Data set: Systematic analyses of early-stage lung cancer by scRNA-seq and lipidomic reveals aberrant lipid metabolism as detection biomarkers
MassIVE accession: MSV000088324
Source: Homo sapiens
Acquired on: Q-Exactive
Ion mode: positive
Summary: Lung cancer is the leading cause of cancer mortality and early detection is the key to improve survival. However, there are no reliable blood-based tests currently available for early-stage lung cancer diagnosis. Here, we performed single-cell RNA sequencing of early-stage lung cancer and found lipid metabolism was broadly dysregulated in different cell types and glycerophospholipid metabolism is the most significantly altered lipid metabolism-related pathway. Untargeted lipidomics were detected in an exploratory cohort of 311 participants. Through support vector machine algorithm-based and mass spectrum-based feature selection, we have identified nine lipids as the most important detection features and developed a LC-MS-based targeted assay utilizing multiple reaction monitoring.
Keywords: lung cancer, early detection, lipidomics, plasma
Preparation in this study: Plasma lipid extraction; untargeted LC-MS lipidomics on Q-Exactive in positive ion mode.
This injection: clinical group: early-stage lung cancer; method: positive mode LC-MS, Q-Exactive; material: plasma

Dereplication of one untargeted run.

Spectrum(title="F1", pepmass=996.7997, z="1+", rt_seconds=947, peakList={79.0550: (43, "C6H7+"), 81.0707: (55, "C6H9+"), 91.0549: (64, "C7H7+"), 93.0705: (50, "C7H9+"), 95.0862: (52, "C7H11+"), 105.0704: (41, "C8H9+"), 109.1018: (26, "C8H13+"), 117.0704: (24, "C9H9+"), 119.0858: (28, "C9H11+"), 121.1017: (25, "C9H13+"), 131.0859: (34, "C10H11+"), 649.5208: (27, "C43H69O4+"), 651.5349: (100, "C43H71O4+"), 652.5388: 32})
Interpretation: triacylglycerol; TG 62:12; C65H102O6; [M+NH4]+.

Spectrum(title="F2", pepmass=887.7827, z="1+", rt_seconds=974, peakList={67.0551: (84, "C5H7+"), 69.0707: (49, "C5H9+"), 81.0706: (96, "C6H9+"), 83.0863: (43, "C6H11+"), 93.0704: (31, "C7H9+"), 95.0862: (99, "C7H11+"), 102.1283: (100, "C6H16N+"), 109.1017: (45, "C8H13+"), 587.5042: 47, 588.5063: 32, 589.5193: 93, 590.5225: 71, 601.5185: 48, 602.5229: 38})
Interpretation: Composition C55H103N2O6+; not identified further. This ion alone may not settle the call.

Spectrum(title="F3", pepmass=912.7970, z="1+", rt_seconds=990, peakList={67.0551: (69, "C5H7+"), 69.0708: (37, "C5H9+"), 79.0550: (34, "C6H7+"), 81.0706: (78, "C6H9+"), 83.0862: (35, "C6H11+"), 91.0548: (45, "C7H7+"), 93.0705: (32, "C7H9+"), 95.0861: (78, "C7H11+"), 105.0704: (36, "C8H9+"), 109.1017: (36, "C8H13+"), 203.1798: (32, "C15H23+"), 287.2377: (33, "C20H31O+"), 591.5360: (100, "C38H71O4+"), 613.5206: (38, "C40H69O4+")})
Interpretation: Level 3: TG 55:5 | C58H102O6 | [M+NH4]+.

Spectrum(title="F4", pepmass=993.8593, z="1+", rt_seconds=995, peakList={84.9119: 33, 88.1127: (100, "C5H14N+"), 91.9280: 16, 91.9342: 14, 95.0860: (6, "C7H11+"), 102.1286: (5, "C6H16N+")})
Interpretation: Composition C63H113N2O6+; not identified further. This ion alone may not settle the call.

Spectrum(title="F5", pepmass=608.6333, z="1+", rt_seconds=1013, peakList={57.0708: (12, "C4H9+"), 58.0659: (5, "C3H8N+"), 71.0863: (10, "C5H11+"), 74.0243: (4, "C2H4NO2+"), 76.0401: (11, "C2H6NO2+"), 85.1020: (5, "C6H13+"), 88.0400: (7, "C3H6NO2+"), 97.1016: (2, "C7H13+"), 296.3311: (3, "C20H42N+"), 300.2904: (6, "C18H38NO2+"), 328.3217: (9, "C20H42NO2+"), 356.3530: (6, "C22H46NO2+"), 384.3838: (5, "C24H50NO2+"), 608.6335: (100, "precursor")})
Interpretation: Composition C40H82NO2+; not identified further.

Spectrum(title="F6", pepmass=971.8749, z="1+", rt_seconds=1020, peakList={69.0707: (10, "C5H9+"), 84.9120: 75, 88.1128: (100, "C5H14N+"), 91.9321: 8, 95.0862: (8, "C7H11+"), 102.1283: (10, "C6H16N+"), 191.1809: (7, "C14H23+"), 209.0662: 8, 481.9980: 8, 507.4057: (8, "C31H55O5+"), 925.8300: (9, "C60H109O6+ (CH6N2 lost)")})
Interpretation: Composition C61H115N2O6+; not identified further. This ion alone may not settle the call.

Spectrum(title="F7", pepmass=666.6199, z="1+", rt_seconds=1057, peakList={69.0707: (6, "C5H9+"), 81.0706: (13, "C6H9+"), 91.9328: 18, 95.0861: (16, "C7H11+"), 102.1285: 12, 109.1019: (16, "C8H13+"), 121.1017: (7, "C9H13+"), 133.1019: (7, "C10H13+"), 135.1171: (13, "C10H15+"), 147.1171: (22, "C11H15+"), 161.1327: (25, "C12H17+"), 175.1484: (16, "C13H19+"), 369.3521: (100, "C27H45+"), 370.3550: 16})
Interpretation: Composition C45H80NO2+; not identified further. Class: Steroids and steroid derivatives.

Spectrum(title="F8", pepmass=1012.9263, z="1+", rt_seconds=1058, peakList={71.0865: (23, "C5H11+"), 81.0707: (57, "C6H9+"), 88.1128: 15, 91.9276: 16, 91.9334: 26, 93.0704: (12, "C7H9+"), 95.0864: (55, "C7H11+"), 102.1284: 12, 109.1018: (22, "C8H13+"), 599.5050: (50, "C39H67O4+"), 600.5094: 13, 713.6403: 9, 715.6599: (100, "C47H87O4+"), 716.6635: 10})
Interpretation: Composition C65H122NO6+; not identified further. Class: Glycerolipids.

Spectrum(title="F9", pepmass=964.9303, z="1+", rt_seconds=1083, peakList={71.0862: (50, "C5H11+"), 81.0706: (37, "C6H9+"), 83.0864: (14, "C6H11+"), 85.1017: (41, "C6H13+"), 88.1128: 12, 91.9299: 41, 95.0860: (47, "C7H11+"), 97.1019: (13, "C7H13+"), 109.1017: (29, "C8H13+"), 551.5095: (11, "C35H67O4+"), 607.5671: (49, "C39H75O4+"), 663.6307: (100, "C43H83O4+"), 664.6318: 38, 691.6563: 33})
Interpretation: Composition C61H122NO6+; not identified further. Class: Glycerolipids.
